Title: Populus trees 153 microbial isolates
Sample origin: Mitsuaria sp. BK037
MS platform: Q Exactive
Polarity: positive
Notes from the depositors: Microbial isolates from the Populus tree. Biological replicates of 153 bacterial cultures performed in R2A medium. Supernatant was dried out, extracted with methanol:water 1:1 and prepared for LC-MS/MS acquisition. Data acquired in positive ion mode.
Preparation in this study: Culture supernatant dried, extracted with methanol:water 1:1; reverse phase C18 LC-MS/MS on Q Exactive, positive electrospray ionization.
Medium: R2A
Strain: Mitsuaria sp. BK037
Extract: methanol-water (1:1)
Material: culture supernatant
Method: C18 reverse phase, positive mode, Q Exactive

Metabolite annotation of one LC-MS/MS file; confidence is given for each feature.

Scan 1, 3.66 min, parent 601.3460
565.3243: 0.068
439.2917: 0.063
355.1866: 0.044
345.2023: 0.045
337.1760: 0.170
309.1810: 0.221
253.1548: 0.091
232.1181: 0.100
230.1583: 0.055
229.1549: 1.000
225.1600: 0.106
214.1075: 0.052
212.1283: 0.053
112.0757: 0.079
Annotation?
Unassigned.

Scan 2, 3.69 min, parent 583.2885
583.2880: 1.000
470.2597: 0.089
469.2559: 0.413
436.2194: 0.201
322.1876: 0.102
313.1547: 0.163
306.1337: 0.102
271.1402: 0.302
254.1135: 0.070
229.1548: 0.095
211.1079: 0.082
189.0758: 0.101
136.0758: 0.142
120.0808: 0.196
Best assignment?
C29H39N6O7+; most likely C29H38N6O7 as [M+H]+. No structure assigned. Class: Polypeptides. Estimated probability 0.97.
Assigned peaks: 583.2880 precursor | 469.2559 C24H33N6O4+ | 436.2194 C20H30N5O6+ | 313.1547 C18H21N2O3+ | 306.1337 C16H20NO5+ | 271.1402 C11H19N4O4+ | 254.1135 C11H16N3O4+ | 229.1548 C11H21N2O3+ | 211.1079 C10H15N2O3+ | 189.0758 C8H13O5+ | 136.0758 C8H10NO+

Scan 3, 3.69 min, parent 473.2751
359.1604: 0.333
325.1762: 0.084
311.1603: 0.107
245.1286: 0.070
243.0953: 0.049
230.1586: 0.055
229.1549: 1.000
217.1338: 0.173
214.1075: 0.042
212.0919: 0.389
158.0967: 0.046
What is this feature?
Not annotated.

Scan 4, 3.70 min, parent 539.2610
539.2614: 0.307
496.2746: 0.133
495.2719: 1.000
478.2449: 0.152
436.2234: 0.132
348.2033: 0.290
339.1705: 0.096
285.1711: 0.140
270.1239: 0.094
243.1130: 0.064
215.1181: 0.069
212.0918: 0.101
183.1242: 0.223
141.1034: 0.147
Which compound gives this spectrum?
C27H35N6O6+; most likely C27H34N6O6 as [M+H]+. No structure assigned. Class: Carboxylic acids and derivatives. Estimated probability 0.94.
Assigned peaks: 539.2614 precursor | 495.2719 C26H35N6O4+ (loss of CO2) | 478.2449 C26H32N5O4+ (loss of CH3NO2) | 436.2234 C25H30N3O4+ | 348.2033 C17H26N5O3+ | 339.1705 C20H23N2O3+ | 285.1711 C16H21N4O+ | 270.1239 C15H16N3O2+ | 243.1130 C14H15N2O2+ | 215.1181 C13H15N2O+ | 212.0918 C10H14NO4+ | 183.1242 C8H15N4O+

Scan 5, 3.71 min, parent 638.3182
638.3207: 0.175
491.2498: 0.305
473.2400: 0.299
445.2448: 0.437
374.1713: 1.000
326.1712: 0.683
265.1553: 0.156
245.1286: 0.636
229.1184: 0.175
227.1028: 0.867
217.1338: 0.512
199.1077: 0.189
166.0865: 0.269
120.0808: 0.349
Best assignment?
C33H44N5O8+; most likely C33H43N5O8 as [M+H]+. No structure assigned. Estimated probability 1.00.
Assigned peaks: 638.3207 precursor | 491.2498 C24H35N4O7+ | 473.2400 C24H33N4O6+ | 445.2448 C23H33N4O5+ | 374.1713 C19H24N3O5+ | 326.1712 C15H24N3O5+ | 265.1553 C14H21N2O3+ | 245.1286 C14H17N2O2+ | 229.1184 C10H17N2O4+ | 227.1028 C10H15N2O4+ | 217.1338 C13H17N2O+ | 199.1077 C9H15N2O3+ | 166.0865 C9H12NO2+
Chance of each structure for C33H43N5O8 [M+H]+: CC(C)C(NC(=O)C(CCC(=O)O)NC(=O)C1CCCN1C(=O)C(N)Cc1ccccc1)C(=O)NC(Cc1ccccc1)C(=O)O (in silico), p=0.22 | other, p=0.78

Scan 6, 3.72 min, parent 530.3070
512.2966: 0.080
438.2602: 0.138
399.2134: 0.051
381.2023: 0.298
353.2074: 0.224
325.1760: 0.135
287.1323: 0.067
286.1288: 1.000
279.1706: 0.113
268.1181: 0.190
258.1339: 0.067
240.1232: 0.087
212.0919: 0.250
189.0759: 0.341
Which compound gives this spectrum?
C25H44N3O9+; most likely C25H43N3O9 as [M+H]+. No structure assigned. Class: Carboxylic acids and derivatives. Estimated probability 0.98.
Assigned peaks: 512.2966 C25H42N3O8+ (loss of H2O) | 438.2602 C22H36N3O6+ (loss of C3H8O3) | 399.2134 C19H31N2O7+ | 381.2023 C19H29N2O6+ | 353.2074 C18H29N2O5+ | 325.1760 C16H25N2O5+ | 286.1288 C13H20NO6+ | 279.1706 C15H23N2O3+ | 268.1181 C13H18NO5+ | 258.1339 C12H20NO5+ | 240.1232 C12H18NO4+ | 212.0919 C10H14NO4+ | 189.0759 C8H13O5+

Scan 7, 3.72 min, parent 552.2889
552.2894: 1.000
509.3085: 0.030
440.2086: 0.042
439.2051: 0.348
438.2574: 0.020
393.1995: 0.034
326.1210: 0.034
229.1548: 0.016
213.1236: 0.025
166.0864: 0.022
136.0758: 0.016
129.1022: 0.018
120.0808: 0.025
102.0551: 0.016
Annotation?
C25H43N3NaO9+; most likely C25H43N3O9 as [M+Na]+. No structure assigned. Class: Carboxylic acids and derivatives. This ion alone may not settle the call. Estimated probability 0.91.
Assigned peaks: 552.2894 precursor | 439.2051 C19H32N2NaO8+ | 438.2574 C20H37N3NaO6+ | 393.1995 C18H30N2NaO6+ | 229.1548 C11H21N2O3+ | 213.1236 C10H17N2O3+ | 166.0864 C9H12NO2+ | 136.0758 C8H10NO+ | 102.0551 C4H8NO2+

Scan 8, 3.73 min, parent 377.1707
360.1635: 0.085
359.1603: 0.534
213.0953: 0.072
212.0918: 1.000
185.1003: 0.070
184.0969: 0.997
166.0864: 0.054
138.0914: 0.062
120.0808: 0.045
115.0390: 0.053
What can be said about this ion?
C19H25N2O6+; most likely C19H24N2O6 as [M+H]+. No structure assigned. Class: Carboxylic acids and derivatives. Estimated probability 1.00.
Assigned peaks: 359.1603 C19H23N2O5+ (loss of H2O) | 212.0918 C10H14NO4+ | 184.0969 C9H14NO3+ | 166.0864 C9H12NO2+ | 138.0914 C8H12NO+ | 115.0390 C5H7O3+
Chance of each structure for C19H24N2O6 [M+H]+: O=C(O)CCCC(=O)N1CCCC1C(=O)NC(Cc1ccccc1)C(=O)O (in silico), p=0.16 | other, p=0.84

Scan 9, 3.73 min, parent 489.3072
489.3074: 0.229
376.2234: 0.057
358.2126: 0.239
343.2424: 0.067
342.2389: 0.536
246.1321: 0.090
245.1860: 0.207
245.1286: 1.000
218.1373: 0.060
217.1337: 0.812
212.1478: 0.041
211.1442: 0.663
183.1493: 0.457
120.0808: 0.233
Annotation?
C26H41N4O5+; most likely C26H40N4O5 as [M+H]+. No structure assigned. Class: Polypeptides. Estimated probability 1.00.
Assigned peaks: 489.3074 precursor | 376.2234 C20H30N3O4+ | 358.2126 C20H28N3O3+ | 342.2389 C17H32N3O4+ | 245.1860 C12H25N2O3+ | 245.1286 C14H17N2O2+ | 217.1337 C13H17N2O+ | 211.1442 C11H19N2O2+ | 183.1493 C10H19N2O+

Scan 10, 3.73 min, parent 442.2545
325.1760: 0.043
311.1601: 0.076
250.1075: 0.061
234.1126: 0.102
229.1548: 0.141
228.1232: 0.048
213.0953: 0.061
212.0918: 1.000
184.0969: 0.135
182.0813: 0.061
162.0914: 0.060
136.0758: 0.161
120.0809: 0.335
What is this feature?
C21H36N3O7+; most likely C21H35N3O7 as [M+H]+. No structure assigned. Class: Carboxylic acids and derivatives. Estimated probability 0.94.
Assigned peaks: 325.1760 C16H25N2O5+ | 311.1601 C15H23N2O5+ | 250.1075 C13H16NO4+ | 234.1126 C13H16NO3+ | 229.1548 C11H21N2O3+ | 228.1232 C11H18NO4+ | 212.0918 C10H14NO4+ | 184.0969 C9H14NO3+ | 182.0813 C9H12NO3+ | 162.0914 C10H12NO+ | 136.0758 C8H10NO+

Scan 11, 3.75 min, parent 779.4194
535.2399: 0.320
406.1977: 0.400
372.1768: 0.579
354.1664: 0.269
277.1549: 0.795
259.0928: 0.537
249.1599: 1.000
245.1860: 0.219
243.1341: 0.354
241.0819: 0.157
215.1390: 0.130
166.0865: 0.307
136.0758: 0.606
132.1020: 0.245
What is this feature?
C37H59N6O12+; most likely C37H58N6O12 as [M+H]+. No structure assigned. Estimated probability 0.95.
Assigned peaks: 535.2399 C25H35N4O9+ | 406.1977 C20H28N3O6+ | 372.1768 C16H26N3O7+ | 354.1664 C16H24N3O6+ | 277.1549 C15H21N2O3+ | 259.0928 C10H15N2O6+ | 249.1599 C14H21N2O2+ | 245.1860 C12H25N2O3+ | 243.1341 C11H19N2O4+ | 241.0819 C10H13N2O5+ | 215.1390 C10H19N2O3+ | 166.0865 C9H12NO2+ | 136.0758 C8H10NO+ | 132.1020 C6H14NO2+

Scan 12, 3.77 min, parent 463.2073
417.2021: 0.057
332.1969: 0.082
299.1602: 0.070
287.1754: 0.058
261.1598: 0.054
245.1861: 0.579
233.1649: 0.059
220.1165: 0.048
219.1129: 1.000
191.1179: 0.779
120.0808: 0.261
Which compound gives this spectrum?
Best ion formula, uncertain: C23H31N2O8+. Estimated probability 0.80.
Assigned peaks: 417.2021 C22H29N2O6+ (loss of CH2O2) | 299.1602 C14H23N2O5+ | 287.1754 C17H23N2O2+ | 261.1598 C15H21N2O2+ | 245.1861 C12H25N2O3+ | 233.1649 C14H21N2O+ | 219.1129 C12H15N2O2+ | 191.1179 C11H15N2O+

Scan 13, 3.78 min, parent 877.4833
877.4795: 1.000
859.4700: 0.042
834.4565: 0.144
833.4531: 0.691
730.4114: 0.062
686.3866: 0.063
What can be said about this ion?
C43H66N8NaO10+; most likely C43H66N8O10 as [M+Na]+. No structure assigned. Estimated probability 0.96.
Assigned peaks: 877.4795 precursor | 859.4700 C43H64N8NaO9+ (loss of H2O)

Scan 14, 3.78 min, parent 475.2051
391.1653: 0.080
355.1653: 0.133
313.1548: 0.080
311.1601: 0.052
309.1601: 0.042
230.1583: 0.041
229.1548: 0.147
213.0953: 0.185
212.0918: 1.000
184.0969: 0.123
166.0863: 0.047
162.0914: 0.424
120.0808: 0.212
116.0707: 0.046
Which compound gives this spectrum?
No annotation.

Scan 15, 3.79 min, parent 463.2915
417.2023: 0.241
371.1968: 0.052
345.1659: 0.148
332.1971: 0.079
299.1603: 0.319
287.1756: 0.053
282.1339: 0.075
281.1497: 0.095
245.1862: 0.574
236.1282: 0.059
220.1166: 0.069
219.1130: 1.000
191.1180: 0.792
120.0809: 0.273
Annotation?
C24H39N4O5+; most likely C24H38N4O5 as [M+H]+. No structure assigned. Class: Polypeptides. Estimated probability 0.96.
Assigned peaks: 371.1968 C21H27N2O4+ (loss of C3H12N2O) | 332.1971 C18H26N3O3+ | 299.1603 C14H23N2O5+ | 287.1756 C17H23N2O2+ | 282.1339 C14H20NO5+ | 281.1497 C14H21N2O4+ | 245.1862 C12H25N2O3+ | 236.1282 C13H18NO3+ | 219.1130 C12H15N2O2+ | 191.1180 C11H15N2O+
Chance of each structure for C24H38N4O5 [M+H]+: CC(C)CC(NC(=O)C(CC(C)C)NC(=O)C(Cc1ccccc1)NC(=O)C(C)N)C(=O)O (in silico), p=0.09 | CCC(C)C(NC(=O)C(CC(C)C)NC(=O)C(Cc1ccccc1)NC(=O)C(C)N)C(=O)O (in silico), p=0.03 | other, p=0.88

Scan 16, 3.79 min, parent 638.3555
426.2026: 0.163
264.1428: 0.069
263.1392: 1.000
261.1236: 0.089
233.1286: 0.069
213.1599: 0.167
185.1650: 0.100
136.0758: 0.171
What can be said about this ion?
C34H48N5O7+; most likely C34H47N5O7 as [M+H]+. No structure assigned. Class: Polypeptides. Estimated probability 0.92.
Assigned peaks: 426.2026 C23H28N3O5+ | 263.1392 C14H19N2O3+ | 261.1236 C14H17N2O3+ | 233.1286 C13H17N2O2+ | 213.1599 C11H21N2O2+ | 185.1650 C10H21N2O+ | 136.0758 C8H10NO+

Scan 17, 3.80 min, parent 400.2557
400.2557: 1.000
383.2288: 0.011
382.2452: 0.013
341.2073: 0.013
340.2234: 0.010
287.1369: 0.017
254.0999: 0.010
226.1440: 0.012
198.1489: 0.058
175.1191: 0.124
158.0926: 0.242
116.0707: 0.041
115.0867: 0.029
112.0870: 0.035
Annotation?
C18H34N5O5+; most likely C18H33N5O5 as [M+H]+. No structure assigned. Class: Carboxylic acids and derivatives. Estimated probability 0.97.
Assigned peaks: 400.2557 precursor | 383.2288 C18H31N4O5+ (loss of NH3) | 382.2452 C18H32N5O4+ (loss of H2O) | 341.2073 C17H29N2O5+ (loss of CH5N3) | 340.2234 C17H30N3O4+ (loss of CH4N2O) | 226.1440 C12H20NO3+ | 198.1489 C11H20NO2+ | 175.1191 C6H15N4O2+ | 158.0926 C6H12N3O2+ | 116.0707 C5H10NO2+ | 115.0867 C5H11N2O+ | 112.0870 C5H10N3+

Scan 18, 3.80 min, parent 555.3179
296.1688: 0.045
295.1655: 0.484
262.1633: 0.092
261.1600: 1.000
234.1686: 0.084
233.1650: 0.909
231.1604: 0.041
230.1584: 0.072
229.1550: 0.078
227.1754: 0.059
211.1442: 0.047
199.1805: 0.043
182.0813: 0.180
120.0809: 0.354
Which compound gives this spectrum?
Composition C30H43N4O6+; not identified further. Class: Polypeptides. Estimated probability 1.00.
Assigned peaks: 295.1655 C15H23N2O4+ | 261.1600 C15H21N2O2+ | 233.1650 C14H21N2O+ | 231.1604 C13H19N4+ | 229.1550 C11H21N2O3+ | 227.1754 C12H23N2O2+ | 211.1442 C11H19N2O2+ | 199.1805 C11H23N2O+ | 182.0813 C9H12NO3+

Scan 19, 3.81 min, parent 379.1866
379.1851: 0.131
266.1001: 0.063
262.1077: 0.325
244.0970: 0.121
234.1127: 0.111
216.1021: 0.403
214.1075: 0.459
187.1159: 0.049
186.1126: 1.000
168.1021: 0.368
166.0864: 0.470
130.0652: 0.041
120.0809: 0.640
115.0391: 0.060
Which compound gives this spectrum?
C19H27N2O6+; most likely C19H26N2O6 as [M+H]+. No structure assigned. Class: Carboxylic acids and derivatives. Estimated probability 1.00.
Assigned peaks: 379.1851 precursor | 262.1077 C14H16NO4+ | 244.0970 C14H14NO3+ | 234.1127 C13H16NO3+ | 216.1021 C13H14NO2+ | 214.1075 C10H16NO4+ | 186.1126 C9H16NO3+ | 168.1021 C9H14NO2+ | 166.0864 C9H12NO2+ | 130.0652 C9H8N+ | 115.0391 C5H7O3+

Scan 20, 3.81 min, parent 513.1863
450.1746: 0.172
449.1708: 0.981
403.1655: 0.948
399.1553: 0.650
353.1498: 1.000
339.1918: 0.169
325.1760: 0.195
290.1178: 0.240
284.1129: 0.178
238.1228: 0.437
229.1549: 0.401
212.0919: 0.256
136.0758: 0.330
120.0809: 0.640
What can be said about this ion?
C26H29N2O9+; most likely C26H28N2O9 as [M+H]+. No structure assigned. Class: Carboxylic acids and derivatives. Estimated probability 0.93.
Assigned peaks: 449.1708 C25H25N2O6+ (loss of CH2O2 + H2O) | 403.1655 C24H23N2O4+ | 399.1553 C21H23N2O6+ | 353.1498 C20H21N2O4+ | 290.1178 C19H16NO2+ | 284.1129 C13H18NO6+ | 238.1228 C16H16NO+ | 229.1549 C11H21N2O3+ | 212.0919 C10H14NO4+ | 136.0758 C8H10NO+
